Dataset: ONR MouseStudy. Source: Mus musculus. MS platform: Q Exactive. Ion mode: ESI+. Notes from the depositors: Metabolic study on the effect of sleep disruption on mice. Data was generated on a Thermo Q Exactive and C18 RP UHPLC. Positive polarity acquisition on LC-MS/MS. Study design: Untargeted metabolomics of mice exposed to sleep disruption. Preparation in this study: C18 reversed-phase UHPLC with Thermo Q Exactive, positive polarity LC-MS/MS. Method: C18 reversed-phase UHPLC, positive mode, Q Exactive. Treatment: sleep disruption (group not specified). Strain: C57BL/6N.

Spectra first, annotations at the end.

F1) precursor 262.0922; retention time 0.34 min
81.034	36	C5H5O+
84.045	32	C4H6NO+
84.081	100	C5H10N+
128.071	30	C6H10NO2+
130.050	29	C5H8NO3+
130.086	48	C6H12NO2+
137.046	30
138.055	37	C7H8NO2+
203.055	31	C8H11O6+ (loss of C2H5NO)
245.113	33
F2) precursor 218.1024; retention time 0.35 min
70.065	25	C4H8N+
72.081	24	C4H10N+
74.060	44	C3H8NO+
84.045	18	C4H6NO+
84.081	21	C5H10N+
86.097	20	C5H12N+
116.071	100	C5H10NO2+
148.060	32	C5H10NO4+ (loss of C4H6O)
172.096	23	C8H14NO3+ (loss of CH2O2)
218.102	21	C9H16NO5+ (precursor)
F3) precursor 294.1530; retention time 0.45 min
84.081	68	C5H10N+
86.096	21	C5H12N+
126.055	31	C6H8NO2+
130.086	31	C6H12NO2+
138.055	100	C7H8NO2+
144.066	22	C6H10NO3+
168.066	24
186.076	19
230.139	24	C11H20NO4+ (loss of CH2O2 + H2O)
276.143	34	C12H22NO6+ (loss of H2O)
F4) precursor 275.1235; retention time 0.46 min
70.065	67	C4H8N+
84.081	12	C5H10N+
112.076	100	C6H10NO+
138.055	18	C7H8NO2+
163.039	12	C9H7O3+
181.049	8	C9H9O4+ (loss of C2H10N2O2)
197.092	16	C9H13N2O3+ (loss of C2H6O3)
211.060	9	C10H11O5+ (loss of CH8N2O)
229.070	9	C10H13O6+ (loss of CH6N2)
230.139	10
F5) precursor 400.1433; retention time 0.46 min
70.065	10	C4H8N+
84.081	10	C5H10N+
85.029	2
114.066	2
116.071	6	C5H10NO2+
130.086	3
136.062	100
137.046	31	C5H5N4O+
137.067	4
268.103	7	C10H14N5O4+
F6) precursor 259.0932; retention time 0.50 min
70.065	22	C4H8N+
84.081	72	C5H10N+
86.096	44	C5H12N+
114.066	31
130.086	21	C6H12NO2+
157.134	28
178.050	45	C9H8NO3+ (loss of CH7NO3)
206.045	100	C10H8NO4+ (loss of 2 H2O + NH3)
224.056	43	C10H10NO5+ (loss of H2O + NH3)
242.066	70	C10H12NO6+ (loss of NH3)
F7) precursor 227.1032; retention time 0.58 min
70.065	100	C4H8N+
84.045	53	C4H6NO+
84.081	31	C5H10N+
108.044	11
116.071	69	C5H10NO2+
126.055	13
181.097	52	C9H13N2O2+ (loss of CH2O2)
192.065	11
209.092	66	C10H13N2O3+ (loss of H2O)
227.103	45	C10H15N2O4+ (precursor)
F8) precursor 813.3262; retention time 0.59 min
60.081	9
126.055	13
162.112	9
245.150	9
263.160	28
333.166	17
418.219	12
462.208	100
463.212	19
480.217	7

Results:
F1 (262.0922): Ion formula probably C10H16NO7+. Likely class: Carboxylic acids and derivatives.
F2 (218.1024): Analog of H-thr-pro-oh (CC(O)C(N)C(=O)N1CCCC1C(=O)O); mass difference +0.9840, +O -HN. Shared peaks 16, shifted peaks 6. So [M+H]+ of C9H15NO5. The link is tentative.
F3 (294.1530): Ion C12H24NO7+, likely [M+H]+ of C12H23NO7; structure open.
F4 (275.1235): Ion C11H19N2O6+, likely [M+H]+ of C11H18N2O6; structure open.
Candidates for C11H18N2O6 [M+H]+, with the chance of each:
- CC(=O)NCCCC(NC(=O)CCC(=O)O)C(=O)O (in silico) 11%
- CC(=O)NC(CCCNC(=O)CCC(=O)O)C(=O)O (in silico) 6%
- other 83%
F5 (400.1433): Ion C15H22N5O8+, likely [M+H]+ of C15H21N5O8; structure open.
Candidates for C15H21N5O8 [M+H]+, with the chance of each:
- Nc1ncnc2c1ncn2C1OC(COC2OC(CO)C(O)C2O)C(O)C1O 15%
- Nc1ncnc2c1ncn2C1OC(CO)C(O)C1OC1OC(CO)C(O)C1O 11%
- Nc1ncnc2c1ncn2C1OC(CO)C(OC2OC(CO)C(O)C2O)C1O 4%
- Nc1ncnc2c1ncn2C1OC(COC2OCC(O)C(O)C2O)C(O)C1O 4%
- OCC1OC(Nc2ncnc3c2ncn3C2OC(CO)C(O)C2O)C(O)C1O 3%
- other 63%
F6 (259.0932): The ion is C10H15N2O6+.
F7 (227.1032): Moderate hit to PyroGlu-Pro, N1(C(=O)C2CCC(=O)N2)CCCC1C(=O)O; C10H14N2O4 as [M+H]+. The formula is firmer than the structure.
F8 (813.3262): Not annotated.
